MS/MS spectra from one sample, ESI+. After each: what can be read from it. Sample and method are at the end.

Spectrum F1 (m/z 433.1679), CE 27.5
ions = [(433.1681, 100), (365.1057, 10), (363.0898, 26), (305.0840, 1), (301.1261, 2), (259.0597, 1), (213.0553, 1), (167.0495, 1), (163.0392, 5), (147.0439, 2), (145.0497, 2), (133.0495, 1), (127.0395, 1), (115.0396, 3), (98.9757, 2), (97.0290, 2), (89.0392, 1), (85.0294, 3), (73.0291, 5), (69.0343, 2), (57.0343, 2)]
Likely formula C17H30O11 ([M+Na]+, ion C17H30NaO11+).
Peak formulas, by exact mass: 57.0343 = C3H5O+; 69.0343 = C4H5O+; 73.0291 = C3H5O2+; 85.0294 = C4H5O2+; 97.0290 = C5H5O2+; 115.0396 = C5H7O3+; 133.0495 = C5H9O4+; 145.0497 = C6H9O4+; 147.0439 = C9H7O2+; 163.0392 = C9H7O3+; 301.1261 = C12H22NaO7+ (C5H8O4 lost); 305.0840 = C10H18NaO9+ (C7H12O2 lost); 363.0898 = C12H20NaO11+ (C5H10 lost); 365.1057 = C12H22NaO11+ (C5H8 lost); 433.1681 = C17H30NaO11+ precursor

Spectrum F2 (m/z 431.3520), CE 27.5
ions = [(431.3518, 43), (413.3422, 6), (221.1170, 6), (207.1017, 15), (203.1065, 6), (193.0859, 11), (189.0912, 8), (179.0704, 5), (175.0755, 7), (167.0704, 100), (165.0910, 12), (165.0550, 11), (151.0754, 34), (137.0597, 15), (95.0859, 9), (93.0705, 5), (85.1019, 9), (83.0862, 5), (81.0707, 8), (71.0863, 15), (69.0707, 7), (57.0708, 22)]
The ion is C28H47O3+.
Peak formulas, by exact mass: 57.0708 = C4H9+; 69.0707 = C5H9+; 71.0863 = C5H11+; 81.0707 = C6H9+; 83.0862 = C6H11+; 85.1019 = C6H13+; 93.0705 = C7H9+; 95.0859 = C7H11+; 137.0597 = C8H9O2+; 151.0754 = C9H11O2+; 165.0550 = C9H9O3+; 165.0910 = C10H13O2+; 167.0704 = C9H11O3+; 175.0755 = C11H11O2+; 179.0704 = C10H11O3+; 189.0912 = C12H13O2+; 193.0859 = C11H13O3+; 203.1065 = C13H15O2+; 207.1017 = C12H15O3+; 221.1170 = C13H17O3+; 413.3422 = C28H45O2+ (H2O lost); 431.3518 = C28H47O3+ precursor

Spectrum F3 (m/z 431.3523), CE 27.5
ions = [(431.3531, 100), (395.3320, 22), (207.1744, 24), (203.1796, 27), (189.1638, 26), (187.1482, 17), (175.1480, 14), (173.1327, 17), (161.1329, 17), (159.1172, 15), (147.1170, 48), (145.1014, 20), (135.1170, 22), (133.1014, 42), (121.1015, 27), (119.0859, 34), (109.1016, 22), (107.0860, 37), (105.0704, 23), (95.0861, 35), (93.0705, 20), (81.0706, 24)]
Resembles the [M+H-H2O]+ spectrum of Protopanaxatriol (CC(C)=CCCC(C)(O)C1CCC2(C)C1C(O)CC1C3(C)CCC(O)C(C)(C)C3C(O)CC12C, m/z 459.3833); the precursor differs by -C2H4. 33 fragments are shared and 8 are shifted. Ion formula C28H47O3+.
Peak formulas, by exact mass: 81.0706 = C6H9+; 93.0705 = C7H9+; 95.0861 = C7H11+; 105.0704 = C8H9+; 107.0860 = C8H11+; 109.1016 = C8H13+; 119.0859 = C9H11+; 121.1015 = C9H13+; 133.1014 = C10H13+; 135.1170 = C10H15+; 145.1014 = C11H13+; 147.1170 = C11H15+; 159.1172 = C12H15+; 161.1329 = C12H17+; 173.1327 = C13H17+; 175.1480 = C13H19+; 187.1482 = C14H19+; 189.1638 = C14H21+; 203.1796 = C15H23+; 207.1744 = C14H23O+; 395.3320 = C28H43O+ (2 H2O lost); 431.3531 = C28H47O3+ precursor

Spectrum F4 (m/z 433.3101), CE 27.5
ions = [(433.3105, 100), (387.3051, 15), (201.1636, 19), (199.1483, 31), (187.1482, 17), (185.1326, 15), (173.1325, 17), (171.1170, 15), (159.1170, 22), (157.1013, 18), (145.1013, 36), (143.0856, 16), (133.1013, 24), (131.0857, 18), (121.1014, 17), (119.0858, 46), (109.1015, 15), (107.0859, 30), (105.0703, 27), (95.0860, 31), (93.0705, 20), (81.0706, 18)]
The ion is C30H41O2+.
Peak formulas, by exact mass: 81.0706 = C6H9+; 93.0705 = C7H9+; 95.0860 = C7H11+; 105.0703 = C8H9+; 107.0859 = C8H11+; 109.1015 = C8H13+; 119.0858 = C9H11+; 121.1014 = C9H13+; 131.0857 = C10H11+; 133.1013 = C10H13+; 143.0856 = C11H11+; 145.1013 = C11H13+; 157.1013 = C12H13+; 159.1170 = C12H15+; 171.1170 = C13H15+; 173.1325 = C13H17+; 185.1326 = C14H17+; 187.1482 = C14H19+; 199.1483 = C15H19+; 201.1636 = C15H21+; 387.3051 = C29H39+ (CH2O2 lost); 433.3105 = C30H41O2+ precursor

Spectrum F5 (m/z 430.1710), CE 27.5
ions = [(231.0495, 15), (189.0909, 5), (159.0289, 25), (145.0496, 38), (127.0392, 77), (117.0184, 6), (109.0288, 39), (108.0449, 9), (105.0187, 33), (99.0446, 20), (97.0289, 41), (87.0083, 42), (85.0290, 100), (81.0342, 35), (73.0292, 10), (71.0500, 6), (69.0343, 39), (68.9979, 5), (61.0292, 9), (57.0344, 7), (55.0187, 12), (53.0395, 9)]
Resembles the [M+NH4]+ spectrum of a known compound (Cc1cc(OC2OC(COC(=O)CC(=O)O)C(O)C(O)C2O)c(C(C)C)cc1O, m/z 432.1864); the precursor differs by -H2. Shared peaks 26, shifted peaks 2. That gives C19H24O10 ([M+NH4]+).
Peak formulas, by exact mass: 53.0395 = C4H5+; 55.0187 = C3H3O+; 57.0344 = C3H5O+; 61.0292 = C2H5O2+; 69.0343 = C4H5O+; 71.0500 = C4H7O+; 73.0292 = C3H5O2+; 81.0342 = C5H5O+; 85.0290 = C4H5O2+; 87.0083 = C3H3O3+; 97.0289 = C5H5O2+; 99.0446 = C5H7O2+; 105.0187 = C3H5O4+; 108.0449 = C6H6NO+; 109.0288 = C6H5O2+; 117.0184 = C4H5O4+; 127.0392 = C6H7O3+; 145.0496 = C6H9O4+; 159.0289 = C6H7O5+; 189.0909 = C12H13O2+; 231.0495 = C9H11O7+ (C10H17NO3 lost)

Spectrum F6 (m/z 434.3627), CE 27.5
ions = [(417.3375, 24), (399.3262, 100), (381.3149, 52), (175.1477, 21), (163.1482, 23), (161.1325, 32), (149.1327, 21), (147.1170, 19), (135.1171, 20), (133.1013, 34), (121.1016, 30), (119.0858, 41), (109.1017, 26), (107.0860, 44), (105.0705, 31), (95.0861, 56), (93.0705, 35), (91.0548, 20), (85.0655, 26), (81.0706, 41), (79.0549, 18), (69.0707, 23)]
Likely formula C27H44O3 ([M+NH4]+, ion C27H48NO3+).
Chance of each structure for C27H44O3 [M+NH4]+: 0.35 Calcitriol, C=C1C(=CC=C2CCCC3(C)C2CCC3C(C)CCCC(C)(C)O)CC(O)CC1O; 0.14 CC(C)C1CCC2C1(C)CCC1(C)C3CCC(=O)C(CCC(=O)O)C3(C)CCC21C; 0.10 Secalciferol, C=C1CCC(O)CC1=CC=C1CCCC2(C)C1CCC2C(C)CCC(O)C(C)(C)O; 0.06 CC(CCC(=O)O)C1CCC2(C)C3CCC4C(C)(C)C(O)CCC45CC35CCC12C; 0.05 CC1C(=O)CCC2C1(C)CCC1C2(C)CCC2(C)CC(C)(CCC(=O)O)CCC12C; 0.30 something else
Peak formulas, by exact mass: 69.0707 = C5H9+; 79.0549 = C6H7+; 81.0706 = C6H9+; 85.0655 = C5H9O+; 91.0548 = C7H7+; 93.0705 = C7H9+; 95.0861 = C7H11+; 105.0705 = C8H9+; 107.0860 = C8H11+; 109.1017 = C8H13+; 119.0858 = C9H11+; 121.1016 = C9H13+; 133.1013 = C10H13+; 135.1171 = C10H15+; 147.1170 = C11H15+; 149.1327 = C11H17+; 161.1325 = C12H17+; 163.1482 = C12H19+; 175.1477 = C13H19+; 381.3149 = C27H41O+ (2 H2O + NH3 lost); 399.3262 = C27H43O2+ (H2O + NH3 lost); 417.3375 = C27H45O3+ (NH3 lost)

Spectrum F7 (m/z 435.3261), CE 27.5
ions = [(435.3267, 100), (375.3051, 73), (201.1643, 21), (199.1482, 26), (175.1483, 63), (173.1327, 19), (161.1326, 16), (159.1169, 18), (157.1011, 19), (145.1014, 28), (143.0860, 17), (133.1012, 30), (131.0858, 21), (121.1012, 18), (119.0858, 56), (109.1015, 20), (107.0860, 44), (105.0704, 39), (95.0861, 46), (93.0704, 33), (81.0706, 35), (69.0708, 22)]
The ion is C30H43O2+.
Peak formulas, by exact mass: 69.0708 = C5H9+; 81.0706 = C6H9+; 93.0704 = C7H9+; 95.0861 = C7H11+; 105.0704 = C8H9+; 107.0860 = C8H11+; 109.1015 = C8H13+; 119.0858 = C9H11+; 121.1012 = C9H13+; 131.0858 = C10H11+; 133.1012 = C10H13+; 143.0860 = C11H11+; 145.1014 = C11H13+; 157.1011 = C12H13+; 159.1169 = C12H15+; 161.1326 = C12H17+; 173.1327 = C13H17+; 175.1483 = C13H19+; 199.1482 = C15H19+; 201.1643 = C15H21+; 375.3051 = C28H39+ (C2H4O2 lost); 435.3267 = C30H43O2+ precursor

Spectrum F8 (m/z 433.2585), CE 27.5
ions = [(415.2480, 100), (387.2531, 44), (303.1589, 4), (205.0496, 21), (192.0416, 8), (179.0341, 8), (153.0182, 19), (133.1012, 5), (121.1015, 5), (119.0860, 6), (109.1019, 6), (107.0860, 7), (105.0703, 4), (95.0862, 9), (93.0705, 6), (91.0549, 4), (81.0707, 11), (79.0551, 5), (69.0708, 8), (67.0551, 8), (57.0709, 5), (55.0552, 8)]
Likely formula C25H36O6 ([M+H]+, ion C25H37O6+). Likely class: Benzopyrans.
Chance of each structure for C25H36O6 [M+H]+: 0.19 O=C(O)CCCCCCCCCCCCCCCc1cc(=O)c2c(O)cc(O)cc2o1 (in silico); 0.81 something else
Peak formulas, by exact mass: 55.0552 = C4H7+; 57.0709 = C4H9+; 67.0551 = C5H7+; 69.0708 = C5H9+; 79.0551 = C6H7+; 81.0707 = C6H9+; 91.0549 = C7H7+; 93.0705 = C7H9+; 95.0862 = C7H11+; 105.0703 = C8H9+; 107.0860 = C8H11+; 109.1019 = C8H13+; 119.0860 = C9H11+; 121.1015 = C9H13+; 133.1012 = C10H13+; 153.0182 = C7H5O4+; 179.0341 = C9H7O4+; 205.0496 = C11H9O4+; 303.1589 = C18H23O4+ (C7H14O2 lost); 387.2531 = C24H35O4+ (CH2O2 lost); 415.2480 = C25H35O5+ (H2O lost)

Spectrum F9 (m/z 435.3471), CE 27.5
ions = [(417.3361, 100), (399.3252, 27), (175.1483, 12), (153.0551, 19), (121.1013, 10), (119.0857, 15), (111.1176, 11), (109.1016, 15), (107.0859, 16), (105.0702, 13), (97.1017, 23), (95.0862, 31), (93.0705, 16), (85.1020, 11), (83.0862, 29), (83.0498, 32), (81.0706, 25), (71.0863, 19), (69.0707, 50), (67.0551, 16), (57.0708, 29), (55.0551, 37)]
The ion is C27H47O4+.
Peak formulas, by exact mass: 55.0551 = C4H7+; 57.0708 = C4H9+; 67.0551 = C5H7+; 69.0707 = C5H9+; 71.0863 = C5H11+; 81.0706 = C6H9+; 83.0498 = C5H7O+; 83.0862 = C6H11+; 85.1020 = C6H13+; 93.0705 = C7H9+; 95.0862 = C7H11+; 97.1017 = C7H13+; 105.0702 = C8H9+; 107.0859 = C8H11+; 109.1016 = C8H13+; 111.1176 = C8H15+; 119.0857 = C9H11+; 121.1013 = C9H13+; 153.0551 = C8H9O3+; 175.1483 = C13H19+; 417.3361 = C27H45O3+ (H2O lost)

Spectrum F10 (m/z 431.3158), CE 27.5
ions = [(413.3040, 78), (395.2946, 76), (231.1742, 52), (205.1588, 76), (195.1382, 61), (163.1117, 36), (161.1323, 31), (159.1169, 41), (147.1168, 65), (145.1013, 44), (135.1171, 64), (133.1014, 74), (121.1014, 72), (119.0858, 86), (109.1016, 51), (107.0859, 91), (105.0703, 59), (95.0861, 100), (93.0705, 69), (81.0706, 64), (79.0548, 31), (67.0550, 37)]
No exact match. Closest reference: ChenoDeoxyCholic acid, CC(CCC(=O)O)C1CCC2C3C(O)CC4CC(O)CCC4(C)C3CCC12C ([M+H-H2O]+ 375.2894), shifted by +56.0262 (+C3H4O). (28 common, 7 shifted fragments) That gives C27H43O4+. The link is tentative.
Peak formulas, by exact mass: 67.0550 = C5H7+; 79.0548 = C6H7+; 81.0706 = C6H9+; 93.0705 = C7H9+; 95.0861 = C7H11+; 105.0703 = C8H9+; 107.0859 = C8H11+; 109.1016 = C8H13+; 119.0858 = C9H11+; 121.1014 = C9H13+; 133.1014 = C10H13+; 135.1171 = C10H15+; 145.1013 = C11H13+; 147.1168 = C11H15+; 159.1169 = C12H15+; 161.1323 = C12H17+; 163.1117 = C11H15O+; 195.1382 = C12H19O2+; 205.1588 = C14H21O+; 231.1742 = C16H23O+; 395.2946 = C27H39O2+ (2 H2O lost)

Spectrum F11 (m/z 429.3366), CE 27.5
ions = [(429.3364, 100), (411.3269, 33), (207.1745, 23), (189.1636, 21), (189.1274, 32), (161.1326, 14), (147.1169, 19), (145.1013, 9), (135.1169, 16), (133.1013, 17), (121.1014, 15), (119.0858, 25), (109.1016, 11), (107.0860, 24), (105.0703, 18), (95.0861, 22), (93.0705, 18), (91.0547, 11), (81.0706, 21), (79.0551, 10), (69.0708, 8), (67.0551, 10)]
The ion is C28H45O3+.
Chance of each structure for C28H44O3 [M+H]+: 0.07 Ergosterol peroxide, CC(C)C(C)C=CC(C)C1CCC2C1(C)CCC1C23C=CC2(CC(O)CCC12C)OO3; 0.05 4-carboxyzymosterol, CC(C)=CCCC(C)C1CCC2C3=C(CCC21C)C1(C)CCC(O)C(C(=O)O)C1CC3; 0.03 C=C(CCC(C)C1CCC2C3C(=O)C=C4CC(O)CCC4(C)C3CCC12C)C(C)(C)O; 0.85 something else
Peak formulas, by exact mass: 67.0551 = C5H7+; 69.0708 = C5H9+; 79.0551 = C6H7+; 81.0706 = C6H9+; 91.0547 = C7H7+; 93.0705 = C7H9+; 95.0861 = C7H11+; 105.0703 = C8H9+; 107.0860 = C8H11+; 109.1016 = C8H13+; 119.0858 = C9H11+; 121.1014 = C9H13+; 133.1013 = C10H13+; 135.1169 = C10H15+; 145.1013 = C11H13+; 147.1169 = C11H15+; 161.1326 = C12H17+; 189.1274 = C13H17O+; 189.1636 = C14H21+; 207.1745 = C14H23O+; 411.3269 = C28H43O2+ (H2O lost); 429.3364 = C28H45O3+ precursor

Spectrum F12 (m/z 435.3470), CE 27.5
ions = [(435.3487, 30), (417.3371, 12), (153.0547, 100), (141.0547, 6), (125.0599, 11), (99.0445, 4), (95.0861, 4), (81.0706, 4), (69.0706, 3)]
The ion is C27H47O4+.
Peak formulas, by exact mass: 125.0599 = C7H9O2+; 141.0547 = C7H9O3+; 153.0547 = C8H9O3+; 417.3371 = C27H45O3+ (H2O lost); 435.3487 = C27H47O4+ precursor

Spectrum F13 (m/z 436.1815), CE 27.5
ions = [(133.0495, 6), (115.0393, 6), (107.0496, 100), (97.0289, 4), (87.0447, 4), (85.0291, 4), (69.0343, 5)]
Likely formula C18H26O11 ([M+NH4]+, ion C18H30NO11+).
Chance of each structure for C18H26O11 [M+NH4]+: 0.07 OCc1ccccc1OC1OC(COC2OCC(O)(CO)C2O)C(O)C(O)C1O; 0.07 OCc1ccc(OC2OC(COC3OCC(O)(CO)C3O)C(O)C(O)C2O)cc1; 0.06 OCC1(O)COC(OCC2OC(OCc3ccc(O)cc3)C(O)C(O)C2O)C1O; 0.04 OCC1OC(OCc2ccc(O)cc2)C(O)C(O)C1(O)C1OCC(O)(CO)C1O; 0.76 something else
Peak formulas, by exact mass: 69.0343 = C4H5O+; 85.0291 = C4H5O2+; 87.0447 = C4H7O2+; 97.0289 = C5H5O2+; 107.0496 = C7H7O+; 115.0393 = C5H7O3+; 133.0495 = C5H9O4+

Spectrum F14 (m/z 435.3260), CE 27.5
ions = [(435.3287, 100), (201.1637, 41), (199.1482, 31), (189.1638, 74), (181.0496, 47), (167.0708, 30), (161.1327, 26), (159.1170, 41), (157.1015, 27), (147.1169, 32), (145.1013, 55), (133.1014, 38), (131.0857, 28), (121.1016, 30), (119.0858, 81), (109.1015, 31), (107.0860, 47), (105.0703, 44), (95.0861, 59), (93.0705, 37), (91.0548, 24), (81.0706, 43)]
The ion is C30H43O2+.
Peak formulas, by exact mass: 81.0706 = C6H9+; 91.0548 = C7H7+; 93.0705 = C7H9+; 95.0861 = C7H11+; 105.0703 = C8H9+; 107.0860 = C8H11+; 109.1015 = C8H13+; 119.0858 = C9H11+; 121.1016 = C9H13+; 131.0857 = C10H11+; 133.1014 = C10H13+; 145.1013 = C11H13+; 147.1169 = C11H15+; 157.1015 = C12H13+; 159.1170 = C12H15+; 161.1327 = C12H17+; 189.1638 = C14H21+; 199.1482 = C15H19+; 201.1637 = C15H21+; 435.3287 = C30H43O2+ precursor

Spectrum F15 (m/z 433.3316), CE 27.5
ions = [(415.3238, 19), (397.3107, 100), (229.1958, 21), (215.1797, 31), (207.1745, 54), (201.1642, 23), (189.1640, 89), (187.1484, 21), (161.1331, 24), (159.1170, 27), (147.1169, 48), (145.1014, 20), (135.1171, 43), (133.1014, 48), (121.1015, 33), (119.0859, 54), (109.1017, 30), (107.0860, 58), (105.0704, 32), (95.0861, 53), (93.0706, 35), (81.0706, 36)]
Level 3: related to the [M+H-H2O]+ ion of Deoxycholic acid, CC(CCC(=O)O)C1CCC2C3CCC4CC(O)CCC4(C)C3CC(O)C12C, with +C3H6O (+58.0419 Da). (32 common, 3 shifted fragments) Ion formula C27H45O4+. Treat the relationship as a lead only.
Peak formulas, by exact mass: 81.0706 = C6H9+; 93.0706 = C7H9+; 95.0861 = C7H11+; 105.0704 = C8H9+; 107.0860 = C8H11+; 109.1017 = C8H13+; 119.0859 = C9H11+; 121.1015 = C9H13+; 133.1014 = C10H13+; 135.1171 = C10H15+; 145.1014 = C11H13+; 147.1169 = C11H15+; 159.1170 = C12H15+; 161.1331 = C12H17+; 187.1484 = C14H19+; 189.1640 = C14H21+; 201.1642 = C15H21+; 207.1745 = C14H23O+; 215.1797 = C16H23+; 397.3107 = C27H41O2+ (2 H2O lost)

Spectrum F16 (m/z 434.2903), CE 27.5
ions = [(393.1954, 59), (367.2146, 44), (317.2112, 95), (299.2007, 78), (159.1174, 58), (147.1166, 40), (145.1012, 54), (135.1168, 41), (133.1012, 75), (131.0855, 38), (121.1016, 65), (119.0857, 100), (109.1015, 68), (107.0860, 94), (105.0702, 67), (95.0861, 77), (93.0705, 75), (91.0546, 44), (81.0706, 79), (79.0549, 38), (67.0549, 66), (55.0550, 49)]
Likely formula C25H36O5 ([M+NH4]+, ion C25H40NO5+).
Peak formulas, by exact mass: 55.0550 = C4H7+; 67.0549 = C5H7+; 79.0549 = C6H7+; 81.0706 = C6H9+; 91.0546 = C7H7+; 93.0705 = C7H9+; 95.0861 = C7H11+; 105.0702 = C8H9+; 107.0860 = C8H11+; 109.1015 = C8H13+; 119.0857 = C9H11+; 121.1016 = C9H13+; 131.0855 = C10H11+; 133.1012 = C10H13+; 135.1168 = C10H15+; 145.1012 = C11H13+; 147.1166 = C11H15+; 159.1174 = C12H15+; 299.2007 = C20H27O2+ (C5H13NO3 lost); 317.2112 = C20H29O3+ (C5H11NO2 lost)

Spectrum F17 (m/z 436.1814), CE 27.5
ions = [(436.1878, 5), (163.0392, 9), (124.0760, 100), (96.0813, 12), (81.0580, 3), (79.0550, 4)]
Best ion formula, uncertain: C18H30NO11+.
Peak formulas, by exact mass: 96.0813 = C6H10N+; 124.0760 = C7H10NO+; 163.0392 = C9H7O3+

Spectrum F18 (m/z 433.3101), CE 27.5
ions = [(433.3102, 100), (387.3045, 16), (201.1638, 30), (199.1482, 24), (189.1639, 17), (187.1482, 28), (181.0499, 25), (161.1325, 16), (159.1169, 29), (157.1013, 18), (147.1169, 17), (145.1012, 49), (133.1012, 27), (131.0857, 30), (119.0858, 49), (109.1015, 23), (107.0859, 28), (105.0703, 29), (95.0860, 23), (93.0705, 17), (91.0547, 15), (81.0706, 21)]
The ion is C30H41O2+.
Peak formulas, by exact mass: 81.0706 = C6H9+; 91.0547 = C7H7+; 93.0705 = C7H9+; 95.0860 = C7H11+; 105.0703 = C8H9+; 107.0859 = C8H11+; 109.1015 = C8H13+; 119.0858 = C9H11+; 131.0857 = C10H11+; 133.1012 = C10H13+; 145.1012 = C11H13+; 147.1169 = C11H15+; 157.1013 = C12H13+; 159.1169 = C12H15+; 161.1325 = C12H17+; 187.1482 = C14H19+; 189.1639 = C14H21+; 199.1482 = C15H19+; 201.1638 = C15H21+; 387.3045 = C29H39+ (CH2O2 lost); 433.3102 = C30H41O2+ precursor

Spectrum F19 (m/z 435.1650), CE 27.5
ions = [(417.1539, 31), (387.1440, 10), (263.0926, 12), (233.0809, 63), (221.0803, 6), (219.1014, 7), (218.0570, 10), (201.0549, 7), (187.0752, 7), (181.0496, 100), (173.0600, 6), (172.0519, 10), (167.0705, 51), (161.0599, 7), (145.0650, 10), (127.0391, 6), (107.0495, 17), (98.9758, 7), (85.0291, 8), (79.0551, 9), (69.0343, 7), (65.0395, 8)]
Likely formula C22H26O9 ([M+H]+, ion C22H27O9+). Likely class: Furanoid lignans.
Chance of each structure for C22H26O9 [M+H]+: 0.45 Ciwujiatone, COc1cc(C(=O)C2COC(c3cc(OC)c(O)c(OC)c3)C2CO)cc(OC)c1O; 0.55 something else
Peak formulas, by exact mass: 65.0395 = C5H5+; 69.0343 = C4H5O+; 79.0551 = C6H7+; 85.0291 = C4H5O2+; 107.0495 = C7H7O+; 127.0391 = C6H7O3+; 145.0650 = C10H9O+; 161.0599 = C10H9O2+; 167.0705 = C9H11O3+; 173.0600 = C11H9O2+; 181.0496 = C9H9O4+; 187.0752 = C12H11O2+; 201.0549 = C12H9O3+; 218.0570 = C12H10O4+•; 219.1014 = C13H15O3+; 221.0803 = C12H13O4+; 233.0809 = C13H13O4+; 263.0926 = C14H15O5+ (C8H12O4 lost); 387.1440 = C21H23O7+ (CH4O2 lost)

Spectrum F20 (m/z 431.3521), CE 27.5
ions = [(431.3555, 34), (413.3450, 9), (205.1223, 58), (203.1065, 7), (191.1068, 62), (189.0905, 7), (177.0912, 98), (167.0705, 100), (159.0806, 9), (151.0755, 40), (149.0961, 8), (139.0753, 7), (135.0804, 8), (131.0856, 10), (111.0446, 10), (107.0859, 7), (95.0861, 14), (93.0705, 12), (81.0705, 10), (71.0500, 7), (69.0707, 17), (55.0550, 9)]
The ion is C28H47O3+. Likely class: Prenol lipids.
Peak formulas, by exact mass: 55.0550 = C4H7+; 69.0707 = C5H9+; 71.0500 = C4H7O+; 81.0705 = C6H9+; 93.0705 = C7H9+; 95.0861 = C7H11+; 107.0859 = C8H11+; 111.0446 = C6H7O2+; 131.0856 = C10H11+; 135.0804 = C9H11O+; 139.0753 = C8H11O2+; 149.0961 = C10H13O+; 151.0755 = C9H11O2+; 159.0806 = C11H11O+; 167.0705 = C9H11O3+; 177.0912 = C11H13O2+; 189.0905 = C12H13O2+; 191.1068 = C12H15O2+; 203.1065 = C13H15O2+; 205.1223 = C13H17O2+; 431.3555 = C28H47O3+ precursor

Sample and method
Organism listed for the study: Ilex latifolia
Acquired on: Q Exactive
Study: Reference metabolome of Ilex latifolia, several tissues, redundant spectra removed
